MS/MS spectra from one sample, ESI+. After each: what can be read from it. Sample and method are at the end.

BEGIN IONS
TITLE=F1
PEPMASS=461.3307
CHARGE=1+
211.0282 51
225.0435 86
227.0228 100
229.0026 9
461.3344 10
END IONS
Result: Unassigned. RT 1056 s.

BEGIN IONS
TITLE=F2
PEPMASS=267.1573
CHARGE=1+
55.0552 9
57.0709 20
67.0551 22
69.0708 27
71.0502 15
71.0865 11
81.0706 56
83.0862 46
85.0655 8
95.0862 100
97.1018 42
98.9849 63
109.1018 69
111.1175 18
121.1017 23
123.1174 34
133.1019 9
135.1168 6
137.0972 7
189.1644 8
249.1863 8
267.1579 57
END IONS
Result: The ion is C13H24NaO4+. This ion alone may not settle the call. RT 1057 s.
Assigned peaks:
  55.0552: C4H7+
  57.0709: C4H9+
  67.0551: C5H7+
  69.0708: C5H9+
  71.0502: C4H7O+
  71.0865: C5H11+
  81.0706: C6H9+
  83.0862: C6H11+
  85.0655: C5H9O+
  95.0862: C7H11+
  97.1018: C7H13+
  109.1018: C8H13+
  111.1175: C8H15+
  121.1017: C9H13+
  123.1174: C9H15+
  133.1019: C10H13+
  135.1168: C10H15+
  137.0972: C9H13O+
  267.1579: C13H24NaO4+ precursor

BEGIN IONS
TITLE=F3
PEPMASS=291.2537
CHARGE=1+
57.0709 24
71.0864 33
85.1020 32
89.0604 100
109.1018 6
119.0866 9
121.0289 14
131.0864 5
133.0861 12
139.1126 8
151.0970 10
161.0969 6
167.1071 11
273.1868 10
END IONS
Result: Likely formula C16H34O4 ([M+H]+, ion C16H35O4+). RT 1058 s.
Assigned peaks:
  57.0709: C4H9+
  71.0864: C5H11+
  85.1020: C6H13+
  109.1018: C8H13+
  119.0866: C9H11+
  139.1126: C9H15O+
  151.0970: C6H15O4+
Possible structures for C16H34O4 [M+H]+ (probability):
  2-[2-(2-decoxyethoxy)ethoxy]ethanol, CCCCCCCCCCOCCOCCOCCO (51%)
  2-[2-(2-decan-2-yloxyethoxy)ethoxy]ethanol, CCCCCCCCC(C)OCCOCCOCCO (4%)
  something else (45%)

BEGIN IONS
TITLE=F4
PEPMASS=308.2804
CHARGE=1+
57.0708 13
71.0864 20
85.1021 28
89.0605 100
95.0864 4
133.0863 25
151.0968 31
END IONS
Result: Likely formula C16H34O4 ([M+NH4]+, ion C16H38NO4+). RT 1058 s.
Assigned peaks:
  57.0708: C4H9+
  71.0864: C5H11+
  85.1021: C6H13+
  95.0864: C7H11+
  151.0968: C6H15O4+
Possible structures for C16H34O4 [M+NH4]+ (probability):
  2-[2-(2-decoxyethoxy)ethoxy]ethanol, CCCCCCCCCCOCCOCCOCCO (49%)
  2-[2-[2-(8-methylnonoxy)ethoxy]ethoxy]ethanol, CC(C)CCCCCCCOCCOCCOCCO (14%)
  2-[2-[2-(3-methylnonoxy)ethoxy]ethoxy]ethanol, CCCCCCC(C)CCOCCOCCOCCO (6%)
  2-[2-[2-(7-methylnonoxy)ethoxy]ethoxy]ethanol, CCC(C)CCCCCCOCCOCCOCCO (4%)
  something else (27%)

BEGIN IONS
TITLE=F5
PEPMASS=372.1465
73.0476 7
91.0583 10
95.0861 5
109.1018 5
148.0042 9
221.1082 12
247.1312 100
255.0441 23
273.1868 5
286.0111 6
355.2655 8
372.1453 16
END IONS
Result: Unassigned. RT 1058 s.

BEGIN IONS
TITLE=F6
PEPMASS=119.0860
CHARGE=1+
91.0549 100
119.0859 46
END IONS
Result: The ion is C9H11+. RT 1058 s.
Assigned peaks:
  91.0549: C7H7+
  119.0859: C9H11+ precursor

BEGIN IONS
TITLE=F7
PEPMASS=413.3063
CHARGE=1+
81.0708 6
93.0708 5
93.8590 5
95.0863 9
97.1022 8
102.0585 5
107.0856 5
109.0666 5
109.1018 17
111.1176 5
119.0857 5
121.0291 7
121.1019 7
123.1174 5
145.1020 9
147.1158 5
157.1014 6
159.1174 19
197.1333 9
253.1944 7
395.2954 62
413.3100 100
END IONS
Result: No confident match or formula. RT 1060 s.

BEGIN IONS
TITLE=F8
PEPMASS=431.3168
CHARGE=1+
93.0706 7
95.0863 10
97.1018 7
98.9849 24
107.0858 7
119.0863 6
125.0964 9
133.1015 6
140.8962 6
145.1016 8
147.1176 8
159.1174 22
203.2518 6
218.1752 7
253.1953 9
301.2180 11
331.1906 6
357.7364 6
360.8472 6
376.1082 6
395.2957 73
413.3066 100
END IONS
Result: The ion is C27H43O4+. RT 1062 s.
Assigned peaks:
  93.0706: C7H9+
  95.0863: C7H11+
  97.1018: C7H13+
  107.0858: C8H11+
  119.0863: C9H11+
  125.0964: C8H13O+
  133.1015: C10H13+
  145.1016: C11H13+
  147.1176: C11H15+
  159.1174: C12H15+
  253.1953: C19H25+
  301.2180: C20H29O2+
  331.1906: C20H27O4+
  395.2957: C27H39O2+
  413.3066: C27H41O3+

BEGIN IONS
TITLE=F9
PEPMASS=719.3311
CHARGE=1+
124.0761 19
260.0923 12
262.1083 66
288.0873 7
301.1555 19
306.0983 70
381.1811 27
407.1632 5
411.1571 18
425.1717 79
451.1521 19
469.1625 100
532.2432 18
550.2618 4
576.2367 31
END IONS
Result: Not annotated. RT 1063 s.

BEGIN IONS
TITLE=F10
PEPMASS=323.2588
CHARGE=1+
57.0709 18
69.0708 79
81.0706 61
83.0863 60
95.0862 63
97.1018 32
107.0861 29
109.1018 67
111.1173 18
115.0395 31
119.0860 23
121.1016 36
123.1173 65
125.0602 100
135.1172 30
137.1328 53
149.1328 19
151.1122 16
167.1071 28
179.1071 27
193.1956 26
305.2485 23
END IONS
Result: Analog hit: FA 18:1 | [M+H-H2O]+ | delta +58.0055 | +C2H2O2. (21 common, 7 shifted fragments) That gives C20H35O3+. Treat the relationship as a lead only. RT 1064 s.
Assigned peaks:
  57.0709: C4H9+
  69.0708: C5H9+
  81.0706: C6H9+
  83.0863: C6H11+
  95.0862: C7H11+
  97.1018: C7H13+
  107.0861: C8H11+
  109.1018: C8H13+
  111.1173: C8H15+
  115.0395: C5H7O3+
  121.1016: C9H13+
  123.1173: C9H15+
  125.0602: C7H9O2+
  135.1172: C10H15+
  137.1328: C10H17+
  149.1328: C11H17+
  167.1071: C10H15O2+
  179.1071: C11H15O2+
  305.2485: C20H33O2+

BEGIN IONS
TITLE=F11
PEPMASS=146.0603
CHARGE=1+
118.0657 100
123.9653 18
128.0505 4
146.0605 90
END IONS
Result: The ion is C9H8NO+. RT 1065 s.
Assigned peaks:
  118.0657: C8H8N+
  128.0505: C9H6N+
  146.0605: C9H8NO+ precursor

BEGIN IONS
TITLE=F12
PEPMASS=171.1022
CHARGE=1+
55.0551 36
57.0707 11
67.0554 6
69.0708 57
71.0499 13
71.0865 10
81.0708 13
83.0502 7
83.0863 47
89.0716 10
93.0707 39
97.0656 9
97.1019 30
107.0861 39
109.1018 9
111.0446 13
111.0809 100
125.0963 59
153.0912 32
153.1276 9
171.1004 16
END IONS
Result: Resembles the [M+H]+ spectrum of 6-[(2Z)-pent-2-en-1-yl]oxan-2-one (CCC=CCC1CCCC(=O)O1, m/z 169.1223); the precursor differs by +O -CH2. 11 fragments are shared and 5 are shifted. Formula C9H14O3, [M+H]+. Treat the relationship as a lead only. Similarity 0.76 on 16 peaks. RT 1066 s.
Assigned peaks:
  55.0551: C4H7+
  67.0554: C5H7+
  69.0708: C5H9+
  71.0499: C4H7O+
  81.0708: C6H9+
  83.0502: C5H7O+
  83.0863: C6H11+
  93.0707: C7H9+
  97.0656: C6H9O+
  97.1019: C7H13+
  107.0861: C8H11+
  109.1018: C8H13+
  111.0446: C6H7O2+
  111.0809: C7H11O+
  125.0963: C8H13O+
  153.0912: C9H13O2+
  171.1004: C9H15O3+ precursor

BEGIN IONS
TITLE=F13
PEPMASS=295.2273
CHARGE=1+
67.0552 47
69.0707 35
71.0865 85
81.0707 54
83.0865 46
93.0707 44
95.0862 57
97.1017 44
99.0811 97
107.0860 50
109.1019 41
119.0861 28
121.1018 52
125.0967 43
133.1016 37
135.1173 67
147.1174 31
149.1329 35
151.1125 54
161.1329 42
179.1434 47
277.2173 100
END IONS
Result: Lipid FA 18:3;O (C18H30O3, [M+H]+), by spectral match. RT 1066 s.
Assigned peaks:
  67.0552: C5H7+
  69.0707: C5H9+
  71.0865: C5H11+
  81.0707: C6H9+
  83.0865: C6H11+
  93.0707: C7H9+
  95.0862: C7H11+
  97.1017: C7H13+
  99.0811: C6H11O+
  107.0860: C8H11+
  109.1019: C8H13+
  119.0861: C9H11+
  121.1018: C9H13+
  125.0967: C8H13O+
  133.1016: C10H13+
  135.1173: C10H15+
  147.1174: C11H15+
  149.1329: C11H17+
  151.1125: C10H15O+
  161.1329: C12H17+
  179.1434: C12H19O+
  277.2173: C18H29O2+

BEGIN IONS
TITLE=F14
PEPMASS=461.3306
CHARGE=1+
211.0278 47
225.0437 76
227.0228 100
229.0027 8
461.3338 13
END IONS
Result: Unknown. RT 1072 s.

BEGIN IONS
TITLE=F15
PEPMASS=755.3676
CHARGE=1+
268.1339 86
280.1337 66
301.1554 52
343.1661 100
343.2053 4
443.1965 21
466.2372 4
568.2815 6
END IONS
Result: No confident match or formula. RT 1073 s.

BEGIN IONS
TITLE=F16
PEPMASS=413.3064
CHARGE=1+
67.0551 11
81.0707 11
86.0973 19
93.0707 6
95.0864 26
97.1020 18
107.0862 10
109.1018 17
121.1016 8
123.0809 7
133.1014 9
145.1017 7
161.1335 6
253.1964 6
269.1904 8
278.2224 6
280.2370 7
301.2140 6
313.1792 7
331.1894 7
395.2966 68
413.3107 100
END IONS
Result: No confident match or formula. RT 1076 s.

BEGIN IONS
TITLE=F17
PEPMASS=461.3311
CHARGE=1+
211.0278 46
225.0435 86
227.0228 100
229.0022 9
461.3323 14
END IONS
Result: Not annotated. RT 1088 s.

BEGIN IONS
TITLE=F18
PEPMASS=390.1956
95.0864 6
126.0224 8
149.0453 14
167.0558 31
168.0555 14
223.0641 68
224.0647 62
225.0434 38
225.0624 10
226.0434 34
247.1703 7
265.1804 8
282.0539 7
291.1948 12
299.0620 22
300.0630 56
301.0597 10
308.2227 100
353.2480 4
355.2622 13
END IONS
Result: Unknown. RT 1088 s.

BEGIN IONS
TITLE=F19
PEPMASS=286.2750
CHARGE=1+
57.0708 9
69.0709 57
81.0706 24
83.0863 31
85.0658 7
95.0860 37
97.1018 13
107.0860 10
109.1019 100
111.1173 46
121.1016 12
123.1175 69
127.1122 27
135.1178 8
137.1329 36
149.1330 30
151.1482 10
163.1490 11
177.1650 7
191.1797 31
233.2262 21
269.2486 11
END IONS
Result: Likely formula C17H32O2 ([M+NH4]+, ion C17H36NO2+). RT 1093 s.
Assigned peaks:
  57.0708: C4H9+
  69.0709: C5H9+
  81.0706: C6H9+
  83.0863: C6H11+
  85.0658: C5H9O+
  95.0860: C7H11+
  97.1018: C7H13+
  107.0860: C8H11+
  109.1019: C8H13+
  111.1173: C8H15+
  121.1016: C9H13+
  123.1175: C9H15+
  127.1122: C8H15O+
  135.1178: C10H15+
  137.1329: C10H17+
  149.1330: C11H17+
  151.1482: C11H19+
  191.1797: C14H23+
  233.2262: C17H29+
  269.2486: C17H33O2+

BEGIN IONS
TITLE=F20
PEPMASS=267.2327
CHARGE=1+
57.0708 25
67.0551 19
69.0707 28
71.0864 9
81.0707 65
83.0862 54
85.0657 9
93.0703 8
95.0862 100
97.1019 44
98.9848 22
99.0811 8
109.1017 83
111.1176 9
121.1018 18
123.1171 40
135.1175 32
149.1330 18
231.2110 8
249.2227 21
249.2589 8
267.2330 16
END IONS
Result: The ion is C17H31O2+. RT 1093 s.
Assigned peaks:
  57.0708: C4H9+
  67.0551: C5H7+
  69.0707: C5H9+
  71.0864: C5H11+
  81.0707: C6H9+
  83.0862: C6H11+
  85.0657: C5H9O+
  93.0703: C7H9+
  95.0862: C7H11+
  97.1019: C7H13+
  99.0811: C6H11O+
  109.1017: C8H13+
  111.1176: C8H15+
  121.1018: C9H13+
  123.1171: C9H15+
  135.1175: C10H15+
  149.1330: C11H17+
  231.2110: C17H27+
  249.2227: C17H29O+
  267.2330: C17H31O2+ precursor

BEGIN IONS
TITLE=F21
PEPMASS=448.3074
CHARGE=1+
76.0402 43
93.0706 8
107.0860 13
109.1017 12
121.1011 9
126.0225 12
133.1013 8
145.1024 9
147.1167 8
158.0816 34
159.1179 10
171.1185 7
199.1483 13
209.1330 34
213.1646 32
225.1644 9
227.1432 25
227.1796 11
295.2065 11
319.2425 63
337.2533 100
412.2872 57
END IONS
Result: The ion is best explained as C26H42NO5+. RT 1098 s.
Assigned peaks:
  76.0402: C2H6NO2+
  93.0706: C7H9+
  107.0860: C8H11+
  109.1017: C8H13+
  121.1011: C9H13+
  133.1013: C10H13+
  145.1024: C11H13+
  147.1167: C11H15+
  158.0816: C7H12NO3+
  159.1179: C12H15+
  171.1185: C13H15+
  199.1483: C15H19+
  209.1330: C16H17+
  213.1646: C16H21+
  225.1644: C17H21+
  227.1432: C16H19O+
  227.1796: C17H23+
  319.2425: C24H31+
  337.2533: C24H33O+
  412.2872: C26H38NO3+

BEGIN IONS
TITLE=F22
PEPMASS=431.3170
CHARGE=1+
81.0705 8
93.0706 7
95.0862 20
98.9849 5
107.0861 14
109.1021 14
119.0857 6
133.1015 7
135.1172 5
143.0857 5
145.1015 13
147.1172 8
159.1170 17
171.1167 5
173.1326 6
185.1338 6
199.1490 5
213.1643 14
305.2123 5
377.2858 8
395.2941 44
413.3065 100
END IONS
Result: The ion is C27H43O4+. RT 1099 s.
Assigned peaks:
  81.0705: C6H9+
  93.0706: C7H9+
  95.0862: C7H11+
  107.0861: C8H11+
  109.1021: C8H13+
  119.0857: C9H11+
  133.1015: C10H13+
  135.1172: C10H15+
  143.0857: C11H11+
  145.1015: C11H13+
  147.1172: C11H15+
  159.1170: C12H15+
  171.1167: C13H15+
  173.1326: C13H17+
  185.1338: C14H17+
  199.1490: C15H19+
  213.1643: C16H21+
  305.2123: C19H29O3+
  377.2858: C27H37O+
  413.3065: C27H41O3+

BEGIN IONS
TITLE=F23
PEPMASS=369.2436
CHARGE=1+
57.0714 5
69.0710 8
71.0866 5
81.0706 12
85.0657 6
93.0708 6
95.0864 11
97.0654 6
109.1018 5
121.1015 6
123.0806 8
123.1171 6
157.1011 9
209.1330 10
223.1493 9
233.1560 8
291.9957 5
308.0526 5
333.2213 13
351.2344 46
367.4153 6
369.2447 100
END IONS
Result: The ion is C24H33O3+. RT 1099 s.
Assigned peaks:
  69.0710: C5H9+
  71.0866: C5H11+
  81.0706: C6H9+
  85.0657: C5H9O+
  93.0708: C7H9+
  95.0864: C7H11+
  97.0654: C6H9O+
  109.1018: C8H13+
  121.1015: C9H13+
  123.0806: C8H11O+
  123.1171: C9H15+
  157.1011: C12H13+
  209.1330: C16H17+
  223.1493: C17H19+
  333.2213: C24H29O+
  351.2344: C24H31O2+
  369.2447: C24H33O3+ precursor

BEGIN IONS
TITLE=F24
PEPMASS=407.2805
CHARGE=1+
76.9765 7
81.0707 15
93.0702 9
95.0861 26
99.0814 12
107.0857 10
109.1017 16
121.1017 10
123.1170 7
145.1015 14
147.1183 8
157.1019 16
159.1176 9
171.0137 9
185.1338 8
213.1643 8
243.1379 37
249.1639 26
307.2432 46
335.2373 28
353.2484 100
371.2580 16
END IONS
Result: C24H38O5, [M+H]+: 3-alpha-7-beta-12-keto or an isomer (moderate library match). C1(=O)CC2C(C(O)CC3CC(O)CCC32C)C2CCC(C(C)CCC(=O)O)C12C. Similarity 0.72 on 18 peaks. RT 1101 s.
Assigned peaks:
  81.0707: C6H9+
  93.0702: C7H9+
  95.0861: C7H11+
  107.0857: C8H11+
  109.1017: C8H13+
  121.1017: C9H13+
  145.1015: C11H13+
  147.1183: C11H15+
  157.1019: C12H13+
  159.1176: C12H15+
  185.1338: C14H17+
  213.1643: C16H21+
  307.2432: C23H31+
  335.2373: C24H31O+
  353.2484: C24H33O2+
  371.2580: C24H35O3+

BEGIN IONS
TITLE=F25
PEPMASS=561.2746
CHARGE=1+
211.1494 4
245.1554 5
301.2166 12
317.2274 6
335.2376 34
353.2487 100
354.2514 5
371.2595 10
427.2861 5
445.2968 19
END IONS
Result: Not annotated. RT 1102 s.

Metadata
Species: Mus musculus
MS platform: Q-Exactive
Study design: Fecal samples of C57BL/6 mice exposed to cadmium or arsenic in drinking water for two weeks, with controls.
Sample: material: feces; time: 2 weeks exposure; method: nanoLC Q-Exactive positive DDA; strain: C57BL/6; medium: drinking water
Dataset: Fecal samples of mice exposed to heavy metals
